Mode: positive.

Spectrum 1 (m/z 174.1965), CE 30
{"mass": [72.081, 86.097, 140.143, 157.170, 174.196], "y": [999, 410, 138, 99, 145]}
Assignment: Likely formula C9H23N3 ([M+H]+, ion C9H24N3+). Class: Organonitrogen compounds.
Ranked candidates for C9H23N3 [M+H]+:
1-N-(4-aminobutyl)pentane-1,4-diamine, CC(N)CCCNCCCCN 15%
N'-(4-aminobutyl)pentane-1,5-diamine, NCCCCCNCCCCN 15%
something else 70%

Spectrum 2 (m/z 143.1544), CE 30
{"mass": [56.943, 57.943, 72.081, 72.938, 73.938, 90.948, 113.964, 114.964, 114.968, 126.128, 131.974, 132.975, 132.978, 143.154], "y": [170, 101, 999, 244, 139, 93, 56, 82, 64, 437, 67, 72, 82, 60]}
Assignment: The ion is C8H19N2+.

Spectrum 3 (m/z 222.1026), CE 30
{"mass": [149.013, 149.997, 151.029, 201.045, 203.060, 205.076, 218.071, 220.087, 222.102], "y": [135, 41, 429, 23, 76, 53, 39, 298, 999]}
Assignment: No confident match or formula.

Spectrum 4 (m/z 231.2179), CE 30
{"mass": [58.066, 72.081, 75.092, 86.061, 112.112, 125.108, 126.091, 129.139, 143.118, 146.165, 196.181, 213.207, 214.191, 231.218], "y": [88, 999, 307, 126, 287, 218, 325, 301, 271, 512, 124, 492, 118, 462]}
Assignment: Likely formula C11H26N4O ([M+H]+, ion C11H27N4O+).
Ranked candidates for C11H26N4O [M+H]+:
NCCCCNCCCNC(=O)CCCN (in silico) 17%
NCCCNCCCCNC(=O)CCCN (in silico) 3%
something else 80%

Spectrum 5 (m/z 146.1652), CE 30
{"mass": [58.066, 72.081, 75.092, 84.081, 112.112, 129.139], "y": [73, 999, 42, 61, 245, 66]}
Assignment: C7H19N3, seen as [M+H]+. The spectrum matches spermidine, C(CCCN)NCCCN (MSI level 2). May be an in-source fragment of scan 4.

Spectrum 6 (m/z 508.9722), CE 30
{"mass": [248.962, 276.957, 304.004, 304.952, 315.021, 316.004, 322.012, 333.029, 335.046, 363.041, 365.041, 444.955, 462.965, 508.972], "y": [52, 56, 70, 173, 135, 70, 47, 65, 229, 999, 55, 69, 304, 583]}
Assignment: Not annotated.

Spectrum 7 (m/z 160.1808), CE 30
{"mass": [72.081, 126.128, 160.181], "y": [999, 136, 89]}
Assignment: The ion is C8H22N3+. Class: Organonitrogen compounds.

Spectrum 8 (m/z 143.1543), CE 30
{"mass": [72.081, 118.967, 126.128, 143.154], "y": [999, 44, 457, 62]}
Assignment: The ion is C8H19N2+.

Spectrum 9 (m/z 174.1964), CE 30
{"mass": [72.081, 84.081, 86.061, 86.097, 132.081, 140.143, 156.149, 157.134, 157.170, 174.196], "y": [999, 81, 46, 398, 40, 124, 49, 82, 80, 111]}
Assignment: Likely formula C9H23N3 ([M+H]+, ion C9H24N3+).
Ranked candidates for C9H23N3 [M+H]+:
1-N-(4-aminobutyl)pentane-1,4-diamine, CC(N)CCCNCCCCN 15%
N'-(4-aminobutyl)pentane-1,5-diamine, NCCCCCNCCCCN 15%
something else 70%

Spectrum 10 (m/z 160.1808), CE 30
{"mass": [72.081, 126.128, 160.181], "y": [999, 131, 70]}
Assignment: The ion is C8H22N3+. Class: Organonitrogen compounds.

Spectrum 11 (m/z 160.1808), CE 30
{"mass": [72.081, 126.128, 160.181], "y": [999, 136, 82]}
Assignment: The ion is C8H22N3+. Class: Organonitrogen compounds.

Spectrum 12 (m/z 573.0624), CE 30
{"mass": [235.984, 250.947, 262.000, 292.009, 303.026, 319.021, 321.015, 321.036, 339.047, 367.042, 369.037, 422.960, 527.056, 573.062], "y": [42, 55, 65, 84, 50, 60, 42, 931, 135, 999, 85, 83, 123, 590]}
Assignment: No annotation.

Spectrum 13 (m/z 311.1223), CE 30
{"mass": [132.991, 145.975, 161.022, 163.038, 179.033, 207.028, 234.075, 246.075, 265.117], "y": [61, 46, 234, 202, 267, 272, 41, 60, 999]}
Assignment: Unassigned.

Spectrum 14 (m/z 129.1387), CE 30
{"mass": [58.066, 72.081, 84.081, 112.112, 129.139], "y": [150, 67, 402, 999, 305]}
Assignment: The ion is C7H17N2+. Class: Organonitrogen compounds. Possibly formed in the source.

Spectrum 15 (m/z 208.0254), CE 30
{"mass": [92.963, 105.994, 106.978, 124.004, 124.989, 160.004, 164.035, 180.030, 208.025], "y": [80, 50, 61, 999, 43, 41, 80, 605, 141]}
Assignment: Unknown.

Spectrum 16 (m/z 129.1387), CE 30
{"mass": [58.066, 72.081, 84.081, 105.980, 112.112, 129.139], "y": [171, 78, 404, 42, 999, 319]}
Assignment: Likely formula C7H16N2 ([M+H]+, ion C7H17N2+). Class: Organonitrogen compounds.
Ranked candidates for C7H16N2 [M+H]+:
3-pyrrolidin-1-ylpropan-1-amine, NCCCN1CCCC1 23%
something else 77%

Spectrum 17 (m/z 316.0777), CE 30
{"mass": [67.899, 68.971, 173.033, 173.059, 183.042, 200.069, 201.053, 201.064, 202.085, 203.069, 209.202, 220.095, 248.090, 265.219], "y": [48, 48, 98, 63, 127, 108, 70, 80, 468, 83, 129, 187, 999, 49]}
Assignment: No confident match or formula.
